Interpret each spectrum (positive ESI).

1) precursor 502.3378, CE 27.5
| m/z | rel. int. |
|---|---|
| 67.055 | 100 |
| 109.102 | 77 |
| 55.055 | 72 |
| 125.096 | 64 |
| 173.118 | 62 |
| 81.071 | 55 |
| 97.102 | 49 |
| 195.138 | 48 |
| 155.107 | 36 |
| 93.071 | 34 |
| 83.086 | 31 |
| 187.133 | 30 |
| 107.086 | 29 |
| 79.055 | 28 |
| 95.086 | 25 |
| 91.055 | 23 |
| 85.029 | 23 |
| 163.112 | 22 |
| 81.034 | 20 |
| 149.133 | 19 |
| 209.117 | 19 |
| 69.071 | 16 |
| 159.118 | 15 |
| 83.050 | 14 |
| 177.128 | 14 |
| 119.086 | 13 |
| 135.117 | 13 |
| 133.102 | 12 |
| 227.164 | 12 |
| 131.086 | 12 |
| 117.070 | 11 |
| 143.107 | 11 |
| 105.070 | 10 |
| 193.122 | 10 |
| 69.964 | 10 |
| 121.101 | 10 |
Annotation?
Ion C26H48NO8+, likely [M+NH4]+ of C26H44O8; structure open. Confidence 0.92.
Fragment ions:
227.164 C13H23O3+
209.117 C12H17O3+
195.138 C12H19O2+
193.122 C12H17O2+
187.133 C10H19O3+
177.128 C12H17O+
173.118 C9H17O3+
163.112 C11H15O+
159.118 C12H15+
155.107 C9H15O2+
149.133 C11H17+
143.107 C8H15O2+
135.117 C10H15+
133.102 C10H13+
131.086 C10H11+
125.096 C8H13O+
121.101 C9H13+
119.086 C9H11+
117.070 C9H9+
109.102 C8H13+
107.086 C8H11+
105.070 C8H9+
97.102 C7H13+
95.086 C7H11+
93.071 C7H9+
91.055 C7H7+
85.029 C4H5O2+
83.086 C6H11+
83.050 C5H7O+
81.071 C6H9+
81.034 C5H5O+
79.055 C6H7+
69.071 C5H9+
67.055 C5H7+
55.055 C4H7+

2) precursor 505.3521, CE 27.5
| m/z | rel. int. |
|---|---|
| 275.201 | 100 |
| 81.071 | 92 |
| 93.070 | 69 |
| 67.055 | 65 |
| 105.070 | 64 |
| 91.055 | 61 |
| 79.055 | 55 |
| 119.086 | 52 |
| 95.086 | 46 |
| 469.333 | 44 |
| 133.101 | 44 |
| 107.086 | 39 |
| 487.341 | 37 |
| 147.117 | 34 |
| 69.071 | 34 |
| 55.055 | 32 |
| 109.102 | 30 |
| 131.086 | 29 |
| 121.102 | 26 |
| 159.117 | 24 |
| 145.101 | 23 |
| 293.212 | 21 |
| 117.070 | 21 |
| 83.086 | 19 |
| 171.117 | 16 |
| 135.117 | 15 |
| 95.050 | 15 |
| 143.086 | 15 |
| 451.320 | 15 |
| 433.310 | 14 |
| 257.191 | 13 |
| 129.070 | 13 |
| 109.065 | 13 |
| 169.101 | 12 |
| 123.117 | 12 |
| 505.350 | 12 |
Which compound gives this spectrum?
Ion formula C30H49O6+; adduct and structure open. Confidence 0.99.
Fragment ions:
505.350 precursor
469.333 C30H45O4+ loss of 2 H2O
433.310 C30H41O2+ loss of H8O4
293.212 C18H29O3+
275.201 C18H27O2+
257.191 C18H25O+
171.117 C13H15+
169.101 C13H13+
159.117 C12H15+
147.117 C11H15+
145.101 C11H13+
143.086 C11H11+
135.117 C10H15+
133.101 C10H13+
131.086 C10H11+
129.070 C10H9+
123.117 C9H15+
121.102 C9H13+
119.086 C9H11+
117.070 C9H9+
109.102 C8H13+
109.065 C7H9O+
107.086 C8H11+
105.070 C8H9+
95.086 C7H11+
95.050 C6H7O+
93.070 C7H9+
91.055 C7H7+
83.086 C6H11+
81.071 C6H9+
79.055 C6H7+
69.071 C5H9+
67.055 C5H7+
55.055 C4H7+

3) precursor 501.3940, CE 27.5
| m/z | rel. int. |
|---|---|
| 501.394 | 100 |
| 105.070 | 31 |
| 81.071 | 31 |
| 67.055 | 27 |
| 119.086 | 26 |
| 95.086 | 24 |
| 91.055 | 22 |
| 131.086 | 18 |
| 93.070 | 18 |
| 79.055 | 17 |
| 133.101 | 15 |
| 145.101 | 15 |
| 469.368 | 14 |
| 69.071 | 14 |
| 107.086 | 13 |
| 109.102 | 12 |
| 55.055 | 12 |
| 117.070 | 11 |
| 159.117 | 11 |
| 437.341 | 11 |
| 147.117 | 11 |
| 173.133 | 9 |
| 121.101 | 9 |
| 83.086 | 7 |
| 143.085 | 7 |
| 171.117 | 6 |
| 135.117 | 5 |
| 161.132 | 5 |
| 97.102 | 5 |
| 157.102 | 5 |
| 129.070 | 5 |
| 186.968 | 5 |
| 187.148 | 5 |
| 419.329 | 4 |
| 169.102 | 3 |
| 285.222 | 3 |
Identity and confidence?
Ion formula C32H53O4+; adduct and structure open. Confidence 0.99.
Fragment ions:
501.394 precursor
469.368 C31H49O3+ loss of CH4O
285.222 C20H29O+
187.148 C14H19+
173.133 C13H17+
171.117 C13H15+
169.102 C13H13+
161.132 C12H17+
159.117 C12H15+
157.102 C12H13+
147.117 C11H15+
145.101 C11H13+
143.085 C11H11+
135.117 C10H15+
133.101 C10H13+
131.086 C10H11+
129.070 C10H9+
121.101 C9H13+
119.086 C9H11+
117.070 C9H9+
109.102 C8H13+
107.086 C8H11+
105.070 C8H9+
97.102 C7H13+
95.086 C7H11+
93.070 C7H9+
91.055 C7H7+
83.086 C6H11+
81.071 C6H9+
79.055 C6H7+
69.071 C5H9+
67.055 C5H7+
55.055 C4H7+

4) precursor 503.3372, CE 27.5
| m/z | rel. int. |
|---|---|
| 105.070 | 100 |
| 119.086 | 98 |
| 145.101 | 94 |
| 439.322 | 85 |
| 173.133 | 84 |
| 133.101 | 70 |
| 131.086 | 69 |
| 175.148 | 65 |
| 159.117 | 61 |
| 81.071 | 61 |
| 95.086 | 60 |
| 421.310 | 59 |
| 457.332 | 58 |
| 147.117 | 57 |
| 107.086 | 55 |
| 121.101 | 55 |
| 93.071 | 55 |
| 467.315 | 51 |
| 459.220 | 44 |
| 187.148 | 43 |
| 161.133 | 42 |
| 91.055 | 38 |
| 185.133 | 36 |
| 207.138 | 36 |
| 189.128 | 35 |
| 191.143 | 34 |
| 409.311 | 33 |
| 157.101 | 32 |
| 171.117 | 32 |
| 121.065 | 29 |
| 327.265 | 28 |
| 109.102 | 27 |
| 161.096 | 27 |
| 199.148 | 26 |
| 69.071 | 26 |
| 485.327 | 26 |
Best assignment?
Ion formula C30H47O6+; adduct and structure open. Confidence 1.00.
Fragment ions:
485.327 C30H45O5+ loss of H2O
457.332 C29H45O4+ loss of CH2O2
439.322 C29H43O3+ loss of CH2O2 + H2O
421.310 C29H41O2+ loss of CH6O4
409.311 C28H41O2+ loss of C2H6O4
207.138 C13H19O2+
199.148 C15H19+
191.143 C13H19O+
189.128 C13H17O+
187.148 C14H19+
185.133 C14H17+
175.148 C13H19+
173.133 C13H17+
171.117 C13H15+
161.133 C12H17+
161.096 C11H13O+
159.117 C12H15+
157.101 C12H13+
147.117 C11H15+
145.101 C11H13+
133.101 C10H13+
131.086 C10H11+
121.101 C9H13+
121.065 C8H9O+
119.086 C9H11+
109.102 C8H13+
107.086 C8H11+
105.070 C8H9+
95.086 C7H11+
93.071 C7H9+
91.055 C7H7+
81.071 C6H9+
69.071 C5H9+

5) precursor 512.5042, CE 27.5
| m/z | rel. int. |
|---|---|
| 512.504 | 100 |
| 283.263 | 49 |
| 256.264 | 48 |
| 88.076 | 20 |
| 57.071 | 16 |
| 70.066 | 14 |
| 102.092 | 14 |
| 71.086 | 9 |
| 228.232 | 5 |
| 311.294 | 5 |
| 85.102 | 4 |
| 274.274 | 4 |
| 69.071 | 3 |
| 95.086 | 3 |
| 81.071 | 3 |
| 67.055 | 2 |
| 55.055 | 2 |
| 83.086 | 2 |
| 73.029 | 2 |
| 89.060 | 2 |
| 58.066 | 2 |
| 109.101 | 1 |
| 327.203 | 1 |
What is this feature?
Ion formula C32H66NO3+; adduct and structure open. Confidence 0.99.
Fragment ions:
512.504 precursor
283.263 C18H35O2+
274.274 C16H36NO2+
256.264 C16H34NO+
228.232 C14H30NO+
102.092 C5H12NO+
95.086 C7H11+
88.076 C4H10NO+
85.102 C6H13+
81.071 C6H9+
71.086 C5H11+
70.066 C4H8N+
69.071 C5H9+
67.055 C5H7+
57.071 C4H9+

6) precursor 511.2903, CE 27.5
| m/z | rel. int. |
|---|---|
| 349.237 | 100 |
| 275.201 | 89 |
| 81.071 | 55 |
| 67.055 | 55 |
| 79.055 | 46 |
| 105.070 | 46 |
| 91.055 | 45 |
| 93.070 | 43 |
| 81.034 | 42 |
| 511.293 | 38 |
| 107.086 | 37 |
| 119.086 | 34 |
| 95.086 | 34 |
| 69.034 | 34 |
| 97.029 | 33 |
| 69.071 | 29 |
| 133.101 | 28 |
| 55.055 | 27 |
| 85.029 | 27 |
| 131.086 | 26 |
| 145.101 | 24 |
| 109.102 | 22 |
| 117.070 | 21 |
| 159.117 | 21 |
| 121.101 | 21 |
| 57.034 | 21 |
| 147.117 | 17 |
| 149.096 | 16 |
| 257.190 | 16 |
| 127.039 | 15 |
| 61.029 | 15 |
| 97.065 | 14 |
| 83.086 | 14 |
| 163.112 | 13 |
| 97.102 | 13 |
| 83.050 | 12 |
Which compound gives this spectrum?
Best ion formula, uncertain: C27H43O9+. Confidence 0.81.
Fragment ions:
511.293 precursor
349.237 C21H33O4+ loss of C6H10O5
275.201 C18H27O2+
257.190 C18H25O+
163.112 C11H15O+
159.117 C12H15+
149.096 C10H13O+
147.117 C11H15+
145.101 C11H13+
133.101 C10H13+
131.086 C10H11+
127.039 C6H7O3+
121.101 C9H13+
119.086 C9H11+
117.070 C9H9+
109.102 C8H13+
107.086 C8H11+
105.070 C8H9+
97.102 C7H13+
97.065 C6H9O+
97.029 C5H5O2+
95.086 C7H11+
93.070 C7H9+
91.055 C7H7+
85.029 C4H5O2+
83.086 C6H11+
83.050 C5H7O+
81.071 C6H9+
81.034 C5H5O+
79.055 C6H7+
69.071 C5H9+
69.034 C4H5O+
67.055 C5H7+
61.029 C2H5O2+
57.034 C3H5O+
55.055 C4H7+

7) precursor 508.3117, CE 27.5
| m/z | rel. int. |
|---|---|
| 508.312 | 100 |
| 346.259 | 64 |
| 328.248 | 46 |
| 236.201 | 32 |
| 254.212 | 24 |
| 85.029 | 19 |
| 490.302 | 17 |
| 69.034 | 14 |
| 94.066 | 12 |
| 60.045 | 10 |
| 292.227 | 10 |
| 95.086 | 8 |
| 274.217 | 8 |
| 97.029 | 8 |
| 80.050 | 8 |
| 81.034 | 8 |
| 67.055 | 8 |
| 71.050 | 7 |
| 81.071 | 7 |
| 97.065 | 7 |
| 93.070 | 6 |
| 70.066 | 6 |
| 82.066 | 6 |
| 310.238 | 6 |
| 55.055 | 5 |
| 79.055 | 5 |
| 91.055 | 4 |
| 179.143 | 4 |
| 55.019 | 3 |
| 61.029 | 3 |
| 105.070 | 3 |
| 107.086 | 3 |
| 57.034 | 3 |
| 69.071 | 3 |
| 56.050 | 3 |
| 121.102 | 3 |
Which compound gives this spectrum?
Ion formula C24H46NO10+; adduct and structure open. Class: Fatty Acyls. Confidence 1.00.
Fragment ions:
508.312 precursor
490.302 C24H44NO9+ loss of H2O
346.259 C18H36NO5+ loss of C6H10O5
328.248 C18H34NO4+ loss of C6H12O6
310.238 C18H32NO3+ loss of C6H14O7
274.217 C18H28NO+
254.212 C15H28NO2+
236.201 C15H26NO+
179.143 C12H19O+
121.102 C9H13+
107.086 C8H11+
105.070 C8H9+
97.065 C6H9O+
97.029 C5H5O2+
95.086 C7H11+
94.066 C6H8N+
93.070 C7H9+
91.055 C7H7+
85.029 C4H5O2+
82.066 C5H8N+
81.071 C6H9+
81.034 C5H5O+
80.050 C5H6N+
79.055 C6H7+
71.050 C4H7O+
70.066 C4H8N+
69.071 C5H9+
69.034 C4H5O+
67.055 C5H7+
61.029 C2H5O2+
60.045 C2H6NO+
57.034 C3H5O+
56.050 C3H6N+
55.055 C4H7+
55.019 C3H3O+

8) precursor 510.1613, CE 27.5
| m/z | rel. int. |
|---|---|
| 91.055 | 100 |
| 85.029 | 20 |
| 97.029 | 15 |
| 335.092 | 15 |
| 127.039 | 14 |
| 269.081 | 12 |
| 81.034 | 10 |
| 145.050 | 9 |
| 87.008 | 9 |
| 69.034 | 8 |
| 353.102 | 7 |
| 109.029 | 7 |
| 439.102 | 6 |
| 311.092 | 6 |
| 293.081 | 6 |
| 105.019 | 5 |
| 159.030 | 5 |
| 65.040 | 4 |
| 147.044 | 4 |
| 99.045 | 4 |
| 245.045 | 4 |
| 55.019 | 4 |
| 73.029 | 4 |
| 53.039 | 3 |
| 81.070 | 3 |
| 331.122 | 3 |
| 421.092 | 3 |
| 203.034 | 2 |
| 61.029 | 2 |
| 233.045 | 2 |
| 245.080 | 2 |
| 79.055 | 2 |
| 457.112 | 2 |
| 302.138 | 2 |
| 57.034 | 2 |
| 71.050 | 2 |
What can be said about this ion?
Ion C23H28NO12+, likely [M+NH4]+ of C23H24O12; structure open. Class: Organooxygen compounds. Confidence 0.97.
Fragment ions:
353.102 C20H17O6+ loss of C3H11NO6
335.092 C20H15O5+ loss of C3H13NO7
311.092 C18H15O5+ loss of C5H13NO7
269.081 C16H13O4+
159.030 C6H7O5+
147.044 C9H7O2+
145.050 C6H9O4+
127.039 C6H7O3+
109.029 C6H5O2+
105.019 C3H5O4+
97.029 C5H5O2+
91.055 C7H7+
87.008 C3H3O3+
85.029 C4H5O2+
81.034 C5H5O+
69.034 C4H5O+
65.040 C5H5+

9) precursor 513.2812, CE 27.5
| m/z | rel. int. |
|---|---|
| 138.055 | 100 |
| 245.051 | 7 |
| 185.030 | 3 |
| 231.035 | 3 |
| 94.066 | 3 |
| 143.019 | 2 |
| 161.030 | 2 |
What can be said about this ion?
Unknown.

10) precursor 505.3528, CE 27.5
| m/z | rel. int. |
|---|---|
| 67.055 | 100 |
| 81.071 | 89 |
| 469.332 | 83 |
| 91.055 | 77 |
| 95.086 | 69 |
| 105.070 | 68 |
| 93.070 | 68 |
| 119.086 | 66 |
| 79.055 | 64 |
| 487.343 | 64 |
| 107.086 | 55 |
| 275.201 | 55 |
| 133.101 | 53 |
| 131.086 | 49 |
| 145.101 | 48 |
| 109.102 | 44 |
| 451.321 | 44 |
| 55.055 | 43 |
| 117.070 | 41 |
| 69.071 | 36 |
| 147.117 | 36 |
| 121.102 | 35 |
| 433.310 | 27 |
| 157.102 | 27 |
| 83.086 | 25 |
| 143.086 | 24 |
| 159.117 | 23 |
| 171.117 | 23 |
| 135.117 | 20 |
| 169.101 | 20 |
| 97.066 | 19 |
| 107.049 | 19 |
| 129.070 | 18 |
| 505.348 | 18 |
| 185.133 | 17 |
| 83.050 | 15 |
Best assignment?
Ion formula C30H49O6+; adduct and structure open. Confidence 1.00.
Fragment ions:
505.348 precursor
487.343 C30H47O5+ loss of H2O
469.332 C30H45O4+ loss of 2 H2O
451.321 C30H43O3+ loss of 3 H2O
433.310 C30H41O2+ loss of H8O4
275.201 C18H27O2+
185.133 C14H17+
171.117 C13H15+
169.101 C13H13+
159.117 C12H15+
157.102 C12H13+
147.117 C11H15+
145.101 C11H13+
143.086 C11H11+
135.117 C10H15+
133.101 C10H13+
131.086 C10H11+
129.070 C10H9+
121.102 C9H13+
119.086 C9H11+
117.070 C9H9+
109.102 C8H13+
107.086 C8H11+
107.049 C7H7O+
105.070 C8H9+
97.066 C6H9O+
95.086 C7H11+
93.070 C7H9+
91.055 C7H7+
83.086 C6H11+
83.050 C5H7O+
81.071 C6H9+
79.055 C6H7+
69.071 C5H9+
67.055 C5H7+
55.055 C4H7+

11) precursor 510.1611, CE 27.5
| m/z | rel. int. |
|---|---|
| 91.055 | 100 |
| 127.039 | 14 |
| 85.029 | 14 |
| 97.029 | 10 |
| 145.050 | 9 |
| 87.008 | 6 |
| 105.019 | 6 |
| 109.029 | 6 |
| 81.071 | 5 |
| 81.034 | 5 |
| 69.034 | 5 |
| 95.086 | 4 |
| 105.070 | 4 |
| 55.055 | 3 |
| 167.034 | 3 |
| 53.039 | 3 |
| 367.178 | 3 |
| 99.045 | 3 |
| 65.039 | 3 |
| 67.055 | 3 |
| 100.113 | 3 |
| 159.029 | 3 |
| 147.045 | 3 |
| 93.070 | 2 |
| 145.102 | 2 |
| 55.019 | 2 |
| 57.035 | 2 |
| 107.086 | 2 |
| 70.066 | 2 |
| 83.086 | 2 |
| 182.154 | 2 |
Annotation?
Ion C23H28NO12+, likely [M+NH4]+ of C23H24O12; structure open. Confidence 0.96.
Fragment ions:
145.050 C6H9O4+
127.039 C6H7O3+
109.029 C6H5O2+
105.019 C3H5O4+
97.029 C5H5O2+
91.055 C7H7+
87.008 C3H3O3+
85.029 C4H5O2+
81.071 C6H9+
81.034 C5H5O+
69.034 C4H5O+

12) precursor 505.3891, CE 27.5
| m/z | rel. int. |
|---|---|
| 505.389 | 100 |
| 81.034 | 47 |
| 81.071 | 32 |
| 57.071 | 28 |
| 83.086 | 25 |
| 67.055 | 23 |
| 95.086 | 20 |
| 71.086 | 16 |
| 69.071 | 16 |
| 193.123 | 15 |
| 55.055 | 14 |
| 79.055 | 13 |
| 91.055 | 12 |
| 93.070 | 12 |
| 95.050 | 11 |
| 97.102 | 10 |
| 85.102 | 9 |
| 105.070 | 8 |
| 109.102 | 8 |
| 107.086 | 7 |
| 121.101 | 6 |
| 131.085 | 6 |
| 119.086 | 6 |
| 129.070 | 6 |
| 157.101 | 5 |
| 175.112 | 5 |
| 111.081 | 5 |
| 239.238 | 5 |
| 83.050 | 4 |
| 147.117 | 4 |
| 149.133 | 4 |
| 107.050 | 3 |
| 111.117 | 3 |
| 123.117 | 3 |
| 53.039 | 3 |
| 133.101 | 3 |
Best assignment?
Ion formula C31H53O5+; adduct and structure open. Confidence 0.97.
Fragment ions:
505.389 precursor
239.238 C16H31O+
193.123 C12H17O2+
175.112 C12H15O+
157.101 C12H13+
149.133 C11H17+
147.117 C11H15+
133.101 C10H13+
131.085 C10H11+
129.070 C10H9+
123.117 C9H15+
121.101 C9H13+
119.086 C9H11+
111.117 C8H15+
111.081 C7H11O+
109.102 C8H13+
107.086 C8H11+
107.050 C7H7O+
105.070 C8H9+
97.102 C7H13+
95.086 C7H11+
95.050 C6H7O+
93.070 C7H9+
91.055 C7H7+
85.102 C6H13+
83.086 C6H11+
83.050 C5H7O+
81.071 C6H9+
81.034 C5H5O+
79.055 C6H7+
71.086 C5H11+
69.071 C5H9+
67.055 C5H7+
57.071 C4H9+
55.055 C4H7+
53.039 C4H5+

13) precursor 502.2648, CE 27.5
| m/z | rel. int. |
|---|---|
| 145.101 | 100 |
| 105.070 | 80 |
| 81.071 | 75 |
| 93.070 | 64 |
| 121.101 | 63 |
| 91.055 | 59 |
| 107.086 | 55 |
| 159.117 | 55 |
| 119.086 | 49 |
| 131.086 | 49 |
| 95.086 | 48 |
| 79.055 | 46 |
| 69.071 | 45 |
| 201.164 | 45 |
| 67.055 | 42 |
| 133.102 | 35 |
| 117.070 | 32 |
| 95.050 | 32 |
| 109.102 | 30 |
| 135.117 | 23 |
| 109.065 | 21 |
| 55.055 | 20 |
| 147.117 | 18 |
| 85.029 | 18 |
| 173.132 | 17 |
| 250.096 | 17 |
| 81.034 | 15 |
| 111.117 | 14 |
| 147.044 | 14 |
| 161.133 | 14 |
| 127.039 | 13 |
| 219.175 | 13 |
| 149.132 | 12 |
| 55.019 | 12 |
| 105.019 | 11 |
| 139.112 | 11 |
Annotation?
Ion C24H40NO10+, likely [M+NH4]+ of C24H36O10; structure open. Confidence 0.96.
Fragment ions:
219.175 C15H23O+
201.164 C15H21+
173.132 C13H17+
161.133 C12H17+
159.117 C12H15+
149.132 C11H17+
147.117 C11H15+
147.044 C9H7O2+
145.101 C11H13+
139.112 C9H15O+
135.117 C10H15+
133.102 C10H13+
131.086 C10H11+
127.039 C6H7O3+
121.101 C9H13+
119.086 C9H11+
117.070 C9H9+
111.117 C8H15+
109.102 C8H13+
109.065 C7H9O+
107.086 C8H11+
105.070 C8H9+
105.019 C3H5O4+
95.086 C7H11+
95.050 C6H7O+
93.070 C7H9+
91.055 C7H7+
85.029 C4H5O2+
81.071 C6H9+
81.034 C5H5O+
79.055 C6H7+
69.071 C5H9+
67.055 C5H7+
55.055 C4H7+
55.019 C3H3O+

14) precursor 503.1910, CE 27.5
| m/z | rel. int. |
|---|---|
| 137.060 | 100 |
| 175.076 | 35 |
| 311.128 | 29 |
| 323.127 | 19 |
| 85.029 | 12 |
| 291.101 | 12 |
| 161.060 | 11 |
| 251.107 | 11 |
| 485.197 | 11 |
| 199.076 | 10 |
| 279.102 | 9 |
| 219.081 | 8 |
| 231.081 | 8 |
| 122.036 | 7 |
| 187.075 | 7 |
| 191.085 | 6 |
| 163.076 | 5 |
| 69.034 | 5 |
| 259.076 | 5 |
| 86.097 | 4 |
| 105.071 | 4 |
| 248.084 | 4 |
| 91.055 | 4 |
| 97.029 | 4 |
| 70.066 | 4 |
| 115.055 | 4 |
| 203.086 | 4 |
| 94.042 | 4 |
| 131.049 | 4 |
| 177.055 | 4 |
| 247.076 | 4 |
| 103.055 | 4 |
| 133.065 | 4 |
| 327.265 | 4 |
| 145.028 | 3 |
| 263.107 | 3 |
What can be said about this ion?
Ion formula C26H31O10+; adduct and structure open. Class: 2-arylbenzofuran flavonoids. Confidence 1.00.
Fragment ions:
311.128 C19H19O4+ loss of C7H12O6
279.102 C18H15O3+
259.076 C18H11O2+
251.107 C17H15O2+
231.081 C17H11O+
219.081 C16H11O+
203.086 C16H11+
199.076 C13H11O2+
191.085 C15H11+
187.075 C12H11O2+
175.076 C11H11O2+
163.076 C10H11O2+
161.060 C10H9O2+
137.060 C8H9O2+
115.055 C9H7+
105.071 C8H9+
97.029 C5H5O2+
91.055 C7H7+
85.029 C4H5O2+
69.034 C4H5O+

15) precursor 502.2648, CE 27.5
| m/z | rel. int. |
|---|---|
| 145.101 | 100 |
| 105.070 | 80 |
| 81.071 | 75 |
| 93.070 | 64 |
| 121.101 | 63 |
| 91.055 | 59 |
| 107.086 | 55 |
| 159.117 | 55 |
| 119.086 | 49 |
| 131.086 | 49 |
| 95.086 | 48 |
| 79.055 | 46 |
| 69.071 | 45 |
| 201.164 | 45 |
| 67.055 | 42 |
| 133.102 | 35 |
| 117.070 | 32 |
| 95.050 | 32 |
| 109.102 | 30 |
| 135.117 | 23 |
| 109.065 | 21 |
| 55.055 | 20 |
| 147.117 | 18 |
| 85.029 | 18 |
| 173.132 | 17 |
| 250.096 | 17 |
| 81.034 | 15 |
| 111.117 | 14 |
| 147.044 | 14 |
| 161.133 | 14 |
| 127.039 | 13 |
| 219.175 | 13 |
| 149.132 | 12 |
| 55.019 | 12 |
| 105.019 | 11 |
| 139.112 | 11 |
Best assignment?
Ion C24H40NO10+, likely [M+NH4]+ of C24H36O10; structure open. Confidence 0.96.
Fragment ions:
219.175 C15H23O+
201.164 C15H21+
173.132 C13H17+
161.133 C12H17+
159.117 C12H15+
149.132 C11H17+
147.117 C11H15+
147.044 C9H7O2+
145.101 C11H13+
139.112 C9H15O+
135.117 C10H15+
133.102 C10H13+
131.086 C10H11+
127.039 C6H7O3+
121.101 C9H13+
119.086 C9H11+
117.070 C9H9+
111.117 C8H15+
109.102 C8H13+
109.065 C7H9O+
107.086 C8H11+
105.070 C8H9+
105.019 C3H5O4+
95.086 C7H11+
95.050 C6H7O+
93.070 C7H9+
91.055 C7H7+
85.029 C4H5O2+
81.071 C6H9+
81.034 C5H5O+
79.055 C6H7+
69.071 C5H9+
67.055 C5H7+
55.055 C4H7+
55.019 C3H3O+

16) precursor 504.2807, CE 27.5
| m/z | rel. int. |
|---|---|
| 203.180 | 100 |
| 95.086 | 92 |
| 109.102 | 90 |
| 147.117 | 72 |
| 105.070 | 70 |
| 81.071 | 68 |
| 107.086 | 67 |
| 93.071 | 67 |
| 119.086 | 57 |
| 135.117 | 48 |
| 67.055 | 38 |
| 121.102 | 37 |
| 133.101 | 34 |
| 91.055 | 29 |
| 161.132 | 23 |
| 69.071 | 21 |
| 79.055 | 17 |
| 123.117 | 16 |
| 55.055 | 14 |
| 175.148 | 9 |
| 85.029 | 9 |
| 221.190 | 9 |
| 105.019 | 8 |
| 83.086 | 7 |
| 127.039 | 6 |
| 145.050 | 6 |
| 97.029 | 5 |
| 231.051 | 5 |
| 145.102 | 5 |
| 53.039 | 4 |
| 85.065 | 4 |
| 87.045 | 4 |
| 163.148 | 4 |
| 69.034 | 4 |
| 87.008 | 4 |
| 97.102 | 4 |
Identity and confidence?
Ion C24H42NO10+, likely [M+NH4]+ of C24H38O10; structure open. Class: Prenol lipids. Confidence 0.97.
Fragment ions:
231.051 C9H11O7+
221.190 C15H25O+
203.180 C15H23+
175.148 C13H19+
163.148 C12H19+
161.132 C12H17+
147.117 C11H15+
145.102 C11H13+
145.050 C6H9O4+
135.117 C10H15+
133.101 C10H13+
127.039 C6H7O3+
123.117 C9H15+
121.102 C9H13+
119.086 C9H11+
109.102 C8H13+
107.086 C8H11+
105.070 C8H9+
105.019 C3H5O4+
97.029 C5H5O2+
95.086 C7H11+
93.071 C7H9+
91.055 C7H7+
87.045 C4H7O2+
85.065 C5H9O+
85.029 C4H5O2+
83.086 C6H11+
81.071 C6H9+
79.055 C6H7+
69.071 C5H9+
67.055 C5H7+
55.055 C4H7+
53.039 C4H5+

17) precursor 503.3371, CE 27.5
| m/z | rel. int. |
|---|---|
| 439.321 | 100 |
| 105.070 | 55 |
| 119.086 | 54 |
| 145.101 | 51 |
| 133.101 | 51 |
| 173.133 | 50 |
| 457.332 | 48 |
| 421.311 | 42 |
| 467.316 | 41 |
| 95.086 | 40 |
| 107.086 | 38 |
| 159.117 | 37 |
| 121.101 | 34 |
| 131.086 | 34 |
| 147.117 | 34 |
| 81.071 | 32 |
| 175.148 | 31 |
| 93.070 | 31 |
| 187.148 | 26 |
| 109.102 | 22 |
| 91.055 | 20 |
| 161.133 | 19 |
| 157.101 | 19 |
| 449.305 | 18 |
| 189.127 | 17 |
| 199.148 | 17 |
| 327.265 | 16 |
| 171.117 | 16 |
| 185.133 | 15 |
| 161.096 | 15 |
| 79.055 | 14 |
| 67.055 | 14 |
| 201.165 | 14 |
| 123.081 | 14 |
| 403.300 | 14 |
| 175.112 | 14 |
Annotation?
Ion formula C30H47O6+; adduct and structure open. Confidence 1.00.
Fragment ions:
467.316 C30H43O4+ loss of 2 H2O
457.332 C29H45O4+ loss of CH2O2
439.321 C29H43O3+ loss of CH2O2 + H2O
421.311 C29H41O2+ loss of CH6O4
403.300 C29H39O+ loss of CH8O5
201.165 C15H21+
199.148 C15H19+
189.127 C13H17O+
187.148 C14H19+
185.133 C14H17+
175.148 C13H19+
175.112 C12H15O+
173.133 C13H17+
171.117 C13H15+
161.133 C12H17+
161.096 C11H13O+
159.117 C12H15+
157.101 C12H13+
147.117 C11H15+
145.101 C11H13+
133.101 C10H13+
131.086 C10H11+
123.081 C8H11O+
121.101 C9H13+
119.086 C9H11+
109.102 C8H13+
107.086 C8H11+
105.070 C8H9+
95.086 C7H11+
93.070 C7H9+
91.055 C7H7+
81.071 C6H9+
79.055 C6H7+
67.055 C5H7+

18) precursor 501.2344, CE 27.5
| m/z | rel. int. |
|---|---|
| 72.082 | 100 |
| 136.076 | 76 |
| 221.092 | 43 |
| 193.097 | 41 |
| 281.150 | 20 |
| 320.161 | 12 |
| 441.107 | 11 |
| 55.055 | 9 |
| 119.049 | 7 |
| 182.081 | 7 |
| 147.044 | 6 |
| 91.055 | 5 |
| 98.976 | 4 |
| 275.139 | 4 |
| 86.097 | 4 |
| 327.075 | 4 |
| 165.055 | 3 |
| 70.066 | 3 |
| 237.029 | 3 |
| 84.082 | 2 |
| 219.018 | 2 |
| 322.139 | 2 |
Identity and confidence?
Ion C25H33N4O7+, likely [M+H]+ of C25H32N4O7; structure open. Confidence 0.98.
Candidates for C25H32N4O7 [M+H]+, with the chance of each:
CC(C)C(NC(=O)C(Cc1ccc(O)cc1)NC(=O)CN)C(=O)NC(Cc1ccc(O)cc1)C(=O)O (in silico) (22%)
not listed (78%)
Fragment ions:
320.161 C16H22N3O4+ loss of C9H11NO3
281.150 C14H21N2O4+
275.139 C15H19N2O3+
221.092 C11H13N2O3+
193.097 C10H13N2O2+
182.081 C9H12NO3+
147.044 C9H7O2+
136.076 C8H10NO+
119.049 C8H7O+
91.055 C7H7+
86.097 C5H12N+
72.082 C4H10N+
55.055 C4H7+

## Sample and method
Species named by the depositors: Broussonetia papyrifera
Mass spectrometer: Q Exactive
Title: Reference metabolome of Broussonetia papyrifera, several tissues, redundant spectra removed
